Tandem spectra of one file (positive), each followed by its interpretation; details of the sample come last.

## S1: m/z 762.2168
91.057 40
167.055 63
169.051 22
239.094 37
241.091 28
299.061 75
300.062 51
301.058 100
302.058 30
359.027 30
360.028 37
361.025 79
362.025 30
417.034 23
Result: No annotation. Elutes at 764 s.

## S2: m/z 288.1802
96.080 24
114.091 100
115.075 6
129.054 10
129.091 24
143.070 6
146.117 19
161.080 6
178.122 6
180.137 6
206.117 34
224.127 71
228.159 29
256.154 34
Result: Composition C14H26NO5+; not identified further. Likely class: Fatty Acyls. Estimated probability 1.00. Elutes at 803 s.
Peak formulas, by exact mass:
  96.080 = C6H10N+
  114.091 = C6H12NO+
  115.075 = C6H11O2+
  129.054 = C6H9O3+
  129.091 = C7H13O2+
  143.070 = C7H11O3+
  146.117 = C7H16NO2+
  161.080 = C7H13O4+
  178.122 = C11H16NO+
  180.137 = C11H18NO+
  206.117 = C12H16NO2+ (loss of C2H10O3)
  224.127 = C12H18NO3+ (loss of C2H8O2)
  228.159 = C12H22NO3+ (loss of C2H4O2)
  256.154 = C13H22NO4+ (loss of CH4O)

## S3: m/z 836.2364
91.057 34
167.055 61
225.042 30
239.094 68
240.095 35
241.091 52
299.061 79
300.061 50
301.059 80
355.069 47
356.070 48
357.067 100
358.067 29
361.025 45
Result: Not annotated. Elutes at 742 s.

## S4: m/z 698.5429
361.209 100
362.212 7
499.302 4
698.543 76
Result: Unknown. Elutes at 734 s.

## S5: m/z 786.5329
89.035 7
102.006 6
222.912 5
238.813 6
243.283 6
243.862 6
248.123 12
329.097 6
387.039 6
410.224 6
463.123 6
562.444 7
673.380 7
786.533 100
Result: Not annotated. Elutes at 753 s.

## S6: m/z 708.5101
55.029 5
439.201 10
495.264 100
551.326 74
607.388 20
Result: Unknown. Elutes at 755 s.

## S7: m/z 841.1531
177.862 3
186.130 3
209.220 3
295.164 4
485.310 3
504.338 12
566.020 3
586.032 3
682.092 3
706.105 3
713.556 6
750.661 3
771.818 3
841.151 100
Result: Not annotated. Elutes at 740 s.

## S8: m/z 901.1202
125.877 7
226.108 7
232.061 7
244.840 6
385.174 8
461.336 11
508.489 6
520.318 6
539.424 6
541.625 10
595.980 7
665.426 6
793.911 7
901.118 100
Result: Not annotated. Elutes at 738 s.

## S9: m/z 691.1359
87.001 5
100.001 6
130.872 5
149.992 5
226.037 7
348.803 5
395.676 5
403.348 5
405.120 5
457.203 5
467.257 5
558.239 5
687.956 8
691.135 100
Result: Unassigned. Elutes at 764 s.

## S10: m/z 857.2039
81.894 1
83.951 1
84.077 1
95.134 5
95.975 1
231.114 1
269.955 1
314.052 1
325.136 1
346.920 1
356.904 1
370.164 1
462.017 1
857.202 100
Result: No annotation. Elutes at 777 s.

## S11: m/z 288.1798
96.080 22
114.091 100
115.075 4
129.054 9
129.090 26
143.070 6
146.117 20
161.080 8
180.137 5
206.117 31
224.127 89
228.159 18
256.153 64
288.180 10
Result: Likely formula C14H25NO5 ([M+H]+, ion C14H26NO5+). Likely class: Fatty Acyls. Estimated probability 1.00. Elutes at 842 s.
Structure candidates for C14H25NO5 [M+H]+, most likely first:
  COC(=O)CCCCCNC(=O)CCCCCC(=O)O (in silico) 10%
  COC(=O)CCCCCNC(=O)CCCCC(=O)OC (in silico) 5%
  not listed 85%
Peak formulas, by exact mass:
  96.080 = C6H10N+
  114.091 = C6H12NO+
  115.075 = C6H11O2+
  129.054 = C6H9O3+
  129.090 = C7H13O2+
  143.070 = C7H11O3+
  146.117 = C7H16NO2+
  161.080 = C7H13O4+
  180.137 = C11H18NO+
  206.117 = C12H16NO2+ (loss of C2H10O3)
  224.127 = C12H18NO3+ (loss of C2H8O2)
  228.159 = C12H22NO3+ (loss of C2H4O2)
  256.153 = C13H22NO4+ (loss of CH4O)
  288.180 = C14H26NO5+ (precursor)

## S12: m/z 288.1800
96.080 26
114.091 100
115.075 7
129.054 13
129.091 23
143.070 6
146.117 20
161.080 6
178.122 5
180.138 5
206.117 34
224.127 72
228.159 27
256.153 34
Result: Likely formula C14H25NO5 ([M+H]+, ion C14H26NO5+). Likely class: Fatty Acyls. Estimated probability 1.00. Elutes at 786 s.
Structure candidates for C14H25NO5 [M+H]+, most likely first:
  COC(=O)CCCCCNC(=O)CCCCCC(=O)O (in silico) 10%
  COC(=O)CCCCCNC(=O)CCCCC(=O)OC (in silico) 5%
  not listed 85%
Peak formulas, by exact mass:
  96.080 = C6H10N+
  114.091 = C6H12NO+
  115.075 = C6H11O2+
  129.054 = C6H9O3+
  129.091 = C7H13O2+
  143.070 = C7H11O3+
  146.117 = C7H16NO2+
  161.080 = C7H13O4+
  178.122 = C11H16NO+
  180.138 = C11H18NO+
  206.117 = C12H16NO2+ (loss of C2H10O3)
  224.127 = C12H18NO3+ (loss of C2H8O2)
  228.159 = C12H22NO3+ (loss of C2H4O2)
  256.153 = C13H22NO4+ (loss of CH4O)

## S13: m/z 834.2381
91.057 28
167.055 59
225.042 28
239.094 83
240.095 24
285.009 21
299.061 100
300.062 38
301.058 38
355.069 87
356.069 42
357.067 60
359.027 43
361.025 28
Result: Unknown. Elutes at 746 s.

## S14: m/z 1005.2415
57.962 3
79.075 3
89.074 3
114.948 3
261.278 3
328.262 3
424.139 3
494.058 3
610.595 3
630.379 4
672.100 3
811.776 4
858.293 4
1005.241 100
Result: Not annotated. Elutes at 797 s.

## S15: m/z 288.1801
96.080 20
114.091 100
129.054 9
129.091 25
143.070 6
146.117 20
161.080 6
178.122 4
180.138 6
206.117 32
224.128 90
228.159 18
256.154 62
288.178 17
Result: Likely formula C14H25NO5 ([M+H]+, ion C14H26NO5+). Likely class: Fatty Acyls. Estimated probability 1.00. Elutes at 747 s.
Structure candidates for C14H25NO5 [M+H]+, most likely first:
  COC(=O)CCCCCNC(=O)CCCCCC(=O)O (in silico) 10%
  COC(=O)CCCCCNC(=O)CCCCC(=O)OC (in silico) 5%
  not listed 85%
Peak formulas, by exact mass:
  96.080 = C6H10N+
  114.091 = C6H12NO+
  129.054 = C6H9O3+
  129.091 = C7H13O2+
  143.070 = C7H11O3+
  146.117 = C7H16NO2+
  161.080 = C7H13O4+
  178.122 = C11H16NO+
  180.138 = C11H18NO+
  206.117 = C12H16NO2+ (loss of C2H10O3)
  224.128 = C12H18NO3+ (loss of C2H8O2)
  228.159 = C12H22NO3+ (loss of C2H4O2)
  256.154 = C13H22NO4+ (loss of CH4O)
  288.178 = C14H26NO5+ (precursor)

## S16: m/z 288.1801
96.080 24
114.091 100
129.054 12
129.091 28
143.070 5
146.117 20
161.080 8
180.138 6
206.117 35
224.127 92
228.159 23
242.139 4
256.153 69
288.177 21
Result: Likely formula C14H25NO5 ([M+H]+, ion C14H26NO5+). Likely class: Fatty Acyls. Estimated probability 1.00. Elutes at 814 s.
Structure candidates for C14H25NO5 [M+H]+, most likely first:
  COC(=O)CCCCCNC(=O)CCCCCC(=O)O (in silico) 10%
  COC(=O)CCCCCNC(=O)CCCCC(=O)OC (in silico) 5%
  not listed 85%
Peak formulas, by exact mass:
  96.080 = C6H10N+
  114.091 = C6H12NO+
  129.054 = C6H9O3+
  129.091 = C7H13O2+
  143.070 = C7H11O3+
  146.117 = C7H16NO2+
  161.080 = C7H13O4+
  180.138 = C11H18NO+
  206.117 = C12H16NO2+ (loss of C2H10O3)
  224.127 = C12H18NO3+ (loss of C2H8O2)
  228.159 = C12H22NO3+ (loss of C2H4O2)
  242.139 = C12H20NO4+ (loss of C2H6O)
  256.153 = C13H22NO4+ (loss of CH4O)
  288.177 = C14H26NO5+ (precursor)

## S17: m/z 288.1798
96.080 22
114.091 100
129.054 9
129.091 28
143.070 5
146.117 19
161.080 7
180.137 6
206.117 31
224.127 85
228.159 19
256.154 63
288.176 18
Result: Likely formula C14H25NO5 ([M+H]+, ion C14H26NO5+). Likely class: Fatty Acyls. Estimated probability 1.00. Elutes at 768 s.
Structure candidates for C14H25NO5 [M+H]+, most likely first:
  COC(=O)CCCCCNC(=O)CCCCCC(=O)O (in silico) 10%
  COC(=O)CCCCCNC(=O)CCCCC(=O)OC (in silico) 5%
  not listed 85%
Peak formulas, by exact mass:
  96.080 = C6H10N+
  114.091 = C6H12NO+
  129.054 = C6H9O3+
  129.091 = C7H13O2+
  143.070 = C7H11O3+
  146.117 = C7H16NO2+
  161.080 = C7H13O4+
  180.137 = C11H18NO+
  206.117 = C12H16NO2+ (loss of C2H10O3)
  224.127 = C12H18NO3+ (loss of C2H8O2)
  228.159 = C12H22NO3+ (loss of C2H4O2)
  256.154 = C13H22NO4+ (loss of CH4O)

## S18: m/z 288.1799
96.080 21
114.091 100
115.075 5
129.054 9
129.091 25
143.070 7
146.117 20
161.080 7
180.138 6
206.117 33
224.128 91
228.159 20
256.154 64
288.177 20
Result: Likely formula C14H25NO5 ([M+H]+, ion C14H26NO5+). Likely class: Fatty Acyls. Estimated probability 1.00. Elutes at 813 s.
Structure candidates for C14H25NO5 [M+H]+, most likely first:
  COC(=O)CCCCCNC(=O)CCCCCC(=O)O (in silico) 10%
  COC(=O)CCCCCNC(=O)CCCCC(=O)OC (in silico) 5%
  not listed 85%
Peak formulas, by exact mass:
  96.080 = C6H10N+
  114.091 = C6H12NO+
  115.075 = C6H11O2+
  129.054 = C6H9O3+
  129.091 = C7H13O2+
  143.070 = C7H11O3+
  146.117 = C7H16NO2+
  161.080 = C7H13O4+
  180.138 = C11H18NO+
  206.117 = C12H16NO2+ (loss of C2H10O3)
  224.128 = C12H18NO3+ (loss of C2H8O2)
  228.159 = C12H22NO3+ (loss of C2H4O2)
  256.154 = C13H22NO4+ (loss of CH4O)
  288.177 = C14H26NO5+ (precursor)

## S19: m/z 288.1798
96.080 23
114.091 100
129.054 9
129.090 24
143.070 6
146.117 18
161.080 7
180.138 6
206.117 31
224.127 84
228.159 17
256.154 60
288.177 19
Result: Likely formula C14H25NO5 ([M+H]+, ion C14H26NO5+). Likely class: Fatty Acyls. Estimated probability 1.00. Elutes at 781 s.
Structure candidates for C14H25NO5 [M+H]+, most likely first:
  COC(=O)CCCCCNC(=O)CCCCCC(=O)O (in silico) 10%
  COC(=O)CCCCCNC(=O)CCCCC(=O)OC (in silico) 5%
  not listed 85%
Peak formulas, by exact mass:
  96.080 = C6H10N+
  114.091 = C6H12NO+
  129.054 = C6H9O3+
  129.090 = C7H13O2+
  143.070 = C7H11O3+
  146.117 = C7H16NO2+
  161.080 = C7H13O4+
  180.138 = C11H18NO+
  206.117 = C12H16NO2+ (loss of C2H10O3)
  224.127 = C12H18NO3+ (loss of C2H8O2)
  228.159 = C12H22NO3+ (loss of C2H4O2)
  256.154 = C13H22NO4+ (loss of CH4O)
  288.177 = C14H26NO5+ (precursor)

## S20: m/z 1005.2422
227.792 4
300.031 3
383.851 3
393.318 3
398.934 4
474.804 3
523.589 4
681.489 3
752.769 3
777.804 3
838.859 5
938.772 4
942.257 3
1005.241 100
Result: No confident match or formula. Elutes at 796 s.

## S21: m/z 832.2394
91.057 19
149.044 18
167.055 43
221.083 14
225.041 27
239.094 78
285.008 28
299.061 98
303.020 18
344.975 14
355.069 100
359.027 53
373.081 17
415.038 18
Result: Not annotated. Elutes at 815 s.

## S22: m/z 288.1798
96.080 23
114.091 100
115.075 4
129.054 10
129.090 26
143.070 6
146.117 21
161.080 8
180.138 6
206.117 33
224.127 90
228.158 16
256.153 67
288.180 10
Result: Composition C14H26NO5+; not identified further. Likely class: Fatty Acyls. Estimated probability 1.00. Elutes at 843 s.
Peak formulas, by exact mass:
  96.080 = C6H10N+
  114.091 = C6H12NO+
  115.075 = C6H11O2+
  129.054 = C6H9O3+
  129.090 = C7H13O2+
  143.070 = C7H11O3+
  146.117 = C7H16NO2+
  161.080 = C7H13O4+
  180.138 = C11H18NO+
  206.117 = C12H16NO2+ (loss of C2H10O3)
  224.127 = C12H18NO3+ (loss of C2H8O2)
  228.158 = C12H22NO3+ (loss of C2H4O2)
  256.153 = C13H22NO4+ (loss of CH4O)
  288.180 = C14H26NO5+ (precursor)

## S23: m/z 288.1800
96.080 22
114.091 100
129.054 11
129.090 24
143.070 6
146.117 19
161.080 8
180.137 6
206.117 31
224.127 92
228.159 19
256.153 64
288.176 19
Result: Composition C14H26NO5+; not identified further. Likely class: Fatty Acyls. Estimated probability 1.00. Elutes at 801 s.
Peak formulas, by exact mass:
  96.080 = C6H10N+
  114.091 = C6H12NO+
  129.054 = C6H9O3+
  129.090 = C7H13O2+
  143.070 = C7H11O3+
  146.117 = C7H16NO2+
  161.080 = C7H13O4+
  180.137 = C11H18NO+
  206.117 = C12H16NO2+ (loss of C2H10O3)
  224.127 = C12H18NO3+ (loss of C2H8O2)
  228.159 = C12H22NO3+ (loss of C2H4O2)
  256.153 = C13H22NO4+ (loss of CH4O)
  288.176 = C14H26NO5+ (precursor)

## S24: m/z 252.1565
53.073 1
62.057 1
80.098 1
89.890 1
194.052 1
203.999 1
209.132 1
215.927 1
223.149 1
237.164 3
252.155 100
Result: No annotation. Elutes at 791 s.

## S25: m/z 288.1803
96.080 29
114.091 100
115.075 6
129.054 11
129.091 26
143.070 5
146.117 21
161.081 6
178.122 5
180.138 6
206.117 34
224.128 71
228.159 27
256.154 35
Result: Composition C14H26NO5+; not identified further. Likely class: Fatty Acyls. Estimated probability 1.00. Elutes at 744 s.
Peak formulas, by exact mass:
  96.080 = C6H10N+
  114.091 = C6H12NO+
  115.075 = C6H11O2+
  129.054 = C6H9O3+
  129.091 = C7H13O2+
  143.070 = C7H11O3+
  146.117 = C7H16NO2+
  161.081 = C7H13O4+
  178.122 = C11H16NO+
  180.138 = C11H18NO+
  206.117 = C12H16NO2+ (loss of C2H10O3)
  224.128 = C12H18NO3+ (loss of C2H8O2)
  228.159 = C12H22NO3+ (loss of C2H4O2)
  256.154 = C13H22NO4+ (loss of CH4O)

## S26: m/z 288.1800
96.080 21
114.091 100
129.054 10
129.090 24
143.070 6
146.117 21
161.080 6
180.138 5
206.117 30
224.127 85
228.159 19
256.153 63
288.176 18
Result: Composition C14H26NO5+; not identified further. Likely class: Fatty Acyls. Estimated probability 1.00. Elutes at 788 s.
Peak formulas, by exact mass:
  96.080 = C6H10N+
  114.091 = C6H12NO+
  129.054 = C6H9O3+
  129.090 = C7H13O2+
  143.070 = C7H11O3+
  146.117 = C7H16NO2+
  161.080 = C7H13O4+
  180.138 = C11H18NO+
  206.117 = C12H16NO2+ (loss of C2H10O3)
  224.127 = C12H18NO3+ (loss of C2H8O2)
  228.159 = C12H22NO3+ (loss of C2H4O2)
  256.153 = C13H22NO4+ (loss of CH4O)
  288.176 = C14H26NO5+ (precursor)

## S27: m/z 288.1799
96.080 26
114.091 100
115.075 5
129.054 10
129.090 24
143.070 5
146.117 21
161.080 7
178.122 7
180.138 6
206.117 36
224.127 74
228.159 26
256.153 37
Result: Composition C14H26NO5+; not identified further. Likely class: Fatty Acyls. Estimated probability 1.00. Elutes at 830 s.
Peak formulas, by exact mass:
  96.080 = C6H10N+
  114.091 = C6H12NO+
  115.075 = C6H11O2+
  129.054 = C6H9O3+
  129.090 = C7H13O2+
  143.070 = C7H11O3+
  146.117 = C7H16NO2+
  161.080 = C7H13O4+
  178.122 = C11H16NO+
  180.138 = C11H18NO+
  206.117 = C12H16NO2+ (loss of C2H10O3)
  224.127 = C12H18NO3+ (loss of C2H8O2)
  228.159 = C12H22NO3+ (loss of C2H4O2)
  256.153 = C13H22NO4+ (loss of CH4O)

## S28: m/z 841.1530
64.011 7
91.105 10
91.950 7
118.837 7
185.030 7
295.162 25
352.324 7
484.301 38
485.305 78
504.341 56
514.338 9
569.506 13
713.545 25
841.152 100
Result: Unassigned. Elutes at 741 s.

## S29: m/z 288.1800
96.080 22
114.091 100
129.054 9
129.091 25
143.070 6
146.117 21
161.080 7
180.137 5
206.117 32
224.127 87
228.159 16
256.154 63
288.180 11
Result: Likely formula C14H25NO5 ([M+H]+, ion C14H26NO5+). Likely class: Fatty Acyls. Estimated probability 1.00. Elutes at 854 s.
Structure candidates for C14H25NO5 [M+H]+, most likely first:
  COC(=O)CCCCCNC(=O)CCCCCC(=O)O (in silico) 10%
  COC(=O)CCCCCNC(=O)CCCCC(=O)OC (in silico) 5%
  not listed 85%
Peak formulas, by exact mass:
  96.080 = C6H10N+
  114.091 = C6H12NO+
  129.054 = C6H9O3+
  129.091 = C7H13O2+
  143.070 = C7H11O3+
  146.117 = C7H16NO2+
  161.080 = C7H13O4+
  180.137 = C11H18NO+
  206.117 = C12H16NO2+ (loss of C2H10O3)
  224.127 = C12H18NO3+ (loss of C2H8O2)
  228.159 = C12H22NO3+ (loss of C2H4O2)
  256.154 = C13H22NO4+ (loss of CH4O)
  288.180 = C14H26NO5+ (precursor)

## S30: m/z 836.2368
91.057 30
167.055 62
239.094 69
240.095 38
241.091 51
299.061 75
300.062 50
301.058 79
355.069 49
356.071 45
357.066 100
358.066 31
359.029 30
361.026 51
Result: Not annotated. Elutes at 744 s.

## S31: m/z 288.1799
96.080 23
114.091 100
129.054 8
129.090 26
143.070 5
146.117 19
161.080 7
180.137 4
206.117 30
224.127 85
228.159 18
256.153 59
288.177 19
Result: Likely formula C14H25NO5 ([M+H]+, ion C14H26NO5+). Likely class: Fatty Acyls. Estimated probability 1.00. Elutes at 770 s.
Structure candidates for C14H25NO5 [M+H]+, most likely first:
  COC(=O)CCCCCNC(=O)CCCCCC(=O)O (in silico) 10%
  COC(=O)CCCCCNC(=O)CCCCC(=O)OC (in silico) 5%
  not listed 85%
Peak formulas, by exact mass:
  96.080 = C6H10N+
  114.091 = C6H12NO+
  129.054 = C6H9O3+
  129.090 = C7H13O2+
  143.070 = C7H11O3+
  146.117 = C7H16NO2+
  161.080 = C7H13O4+
  180.137 = C11H18NO+
  206.117 = C12H16NO2+ (loss of C2H10O3)
  224.127 = C12H18NO3+ (loss of C2H8O2)
  228.159 = C12H22NO3+ (loss of C2H4O2)
  256.153 = C13H22NO4+ (loss of CH4O)
  288.177 = C14H26NO5+ (precursor)

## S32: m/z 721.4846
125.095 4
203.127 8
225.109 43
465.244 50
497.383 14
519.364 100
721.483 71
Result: Likely formula C39H70O10 ([M+Na]+, ion C39H70NaO10+). Likely class: Glycerolipids. Estimated probability 0.97. Elutes at 760 s.
Structure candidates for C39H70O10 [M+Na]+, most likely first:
  CCCCCCCCCCCCCCCC(=O)OCC(COC(=O)CCCCCCCC(=O)OC)OC(=O)CCCCCCCC(=O)OC (in silico) 16%
  CCCCCCCCCCCCCCCC(=O)OC(COC(=O)CCCCCCCC(=O)OC)COC(=O)CCCCCCCC(=O)OC (in silico) 5%
  not listed 79%
Peak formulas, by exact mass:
  125.095 = C8H13O+
  203.127 = C10H19O4+
  225.109 = C10H18NaO4+
  465.244 = C23H38NaO8+
  497.383 = C29H53O6+
  721.483 = C39H70NaO10+ (precursor)

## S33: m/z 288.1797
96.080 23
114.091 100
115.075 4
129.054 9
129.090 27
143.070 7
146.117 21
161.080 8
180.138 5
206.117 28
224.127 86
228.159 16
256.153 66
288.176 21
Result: Likely formula C14H25NO5 ([M+H]+, ion C14H26NO5+). Likely class: Fatty Acyls. Estimated probability 1.00. Elutes at 831 s.
Structure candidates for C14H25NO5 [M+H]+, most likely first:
  COC(=O)CCCCCNC(=O)CCCCCC(=O)O (in silico) 10%
  COC(=O)CCCCCNC(=O)CCCCC(=O)OC (in silico) 5%
  not listed 85%
Peak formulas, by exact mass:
  96.080 = C6H10N+
  114.091 = C6H12NO+
  115.075 = C6H11O2+
  129.054 = C6H9O3+
  129.090 = C7H13O2+
  143.070 = C7H11O3+
  146.117 = C7H16NO2+
  161.080 = C7H13O4+
  180.138 = C11H18NO+
  206.117 = C12H16NO2+ (loss of C2H10O3)
  224.127 = C12H18NO3+ (loss of C2H8O2)
  228.159 = C12H22NO3+ (loss of C2H4O2)
  256.153 = C13H22NO4+ (loss of CH4O)
  288.176 = C14H26NO5+ (precursor)

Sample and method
Source given for the study: environmental samples
Acquired on: Q Exactive
Study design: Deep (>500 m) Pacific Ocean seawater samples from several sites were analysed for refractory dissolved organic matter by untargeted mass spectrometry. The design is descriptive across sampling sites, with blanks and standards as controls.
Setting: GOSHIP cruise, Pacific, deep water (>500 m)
Material: deep seawater dissolved organic matter
Title: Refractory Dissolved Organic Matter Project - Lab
